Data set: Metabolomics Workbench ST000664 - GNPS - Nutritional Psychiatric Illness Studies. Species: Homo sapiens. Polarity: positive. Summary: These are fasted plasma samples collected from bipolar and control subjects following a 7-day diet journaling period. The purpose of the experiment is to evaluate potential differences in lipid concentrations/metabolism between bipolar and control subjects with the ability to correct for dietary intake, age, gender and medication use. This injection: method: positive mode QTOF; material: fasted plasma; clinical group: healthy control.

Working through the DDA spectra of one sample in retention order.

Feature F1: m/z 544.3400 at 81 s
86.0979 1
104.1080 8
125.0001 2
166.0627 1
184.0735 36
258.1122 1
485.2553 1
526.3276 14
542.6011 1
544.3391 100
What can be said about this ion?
Main product ions: 526.3276 C28H49NO6P+, 184.0735 C5H15NO4P+, 125.0001 C2H6O4P+, 104.1080 C5H14NO+. Level 3: LPC 20:4 | C28H50NO7P | [M+H]+.

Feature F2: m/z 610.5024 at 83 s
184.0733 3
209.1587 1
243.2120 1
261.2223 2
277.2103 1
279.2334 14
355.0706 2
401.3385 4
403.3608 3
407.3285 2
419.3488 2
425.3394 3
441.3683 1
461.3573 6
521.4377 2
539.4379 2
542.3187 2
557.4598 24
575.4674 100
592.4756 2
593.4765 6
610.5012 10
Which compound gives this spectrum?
Fragments: 575.4674 C36H63O5+, 557.4598 C36H61O4+. C36H68NO6+; most likely C36H64O6 as [M+NH4]+. No structure assigned. Confidence 0.98.

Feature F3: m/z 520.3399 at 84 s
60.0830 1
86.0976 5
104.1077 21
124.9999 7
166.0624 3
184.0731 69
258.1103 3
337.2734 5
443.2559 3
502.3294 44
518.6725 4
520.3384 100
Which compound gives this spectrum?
Main product ions: 502.3294 C26H49NO6P+, 337.2734 C21H37O3+, 184.0731 C5H15NO4P+, 124.9999 C2H6O4P+, 104.1077 C5H14NO+, 86.0976 C5H12N+. Level 3: LPC 18:2 | C26H50NO7P | [M+H]+.

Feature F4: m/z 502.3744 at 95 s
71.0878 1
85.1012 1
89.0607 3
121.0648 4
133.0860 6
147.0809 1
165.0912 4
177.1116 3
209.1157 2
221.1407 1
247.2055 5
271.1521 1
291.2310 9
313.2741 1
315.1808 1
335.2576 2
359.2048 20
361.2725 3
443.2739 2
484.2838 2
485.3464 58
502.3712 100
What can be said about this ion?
Peaks explained: 485.3464 C27H49O7+, 359.2048 C18H31O7+. C27H52NO7+; most likely C27H48O7 as [M+NH4]+. No structure assigned. Likely class: Benzene and substituted derivatives. Confidence 0.90.
Ranked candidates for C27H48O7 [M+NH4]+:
  CCCCCCC(C)(C)c1ccc(OCCOCCOCCOCCOCCOCCO)cc1, p=0.13
  CCCCCCCCCc1ccc(OCCOCCOCCOCCOCCOCCO)cc1, p=0.12
  other, p=0.75

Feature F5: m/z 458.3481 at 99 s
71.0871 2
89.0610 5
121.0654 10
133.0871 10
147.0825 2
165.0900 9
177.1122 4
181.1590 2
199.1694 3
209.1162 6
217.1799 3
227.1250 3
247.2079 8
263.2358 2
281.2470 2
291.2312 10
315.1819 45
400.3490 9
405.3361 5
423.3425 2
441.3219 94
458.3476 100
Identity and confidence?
Peaks explained: 441.3219 C25H45O6+, 315.1819 C16H27O6+, 247.2079 C17H27O+, 121.0654 C8H9O+. C25H48NO6+; most likely C25H44O6 as [M+NH4]+. No structure assigned. Likely class: Benzene and substituted derivatives. Confidence 0.98.
Ranked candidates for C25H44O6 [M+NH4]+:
  CCCCCCC(C)(C)c1ccc(OCCOCCOCCOCCOCCO)cc1, p=0.50
  CCCCCCCCCc1ccc(OCCOCCOCCOCCOCCO)cc1, p=0.06
  CCC(C)CCC(CC)c1ccc(OCCOCCOCCOCCOCCO)cc1, p=0.04
  CCCCCC(C)(CC)c1ccc(OCCOCCOCCOCCOCCO)cc1, p=0.04
  other, p=0.36
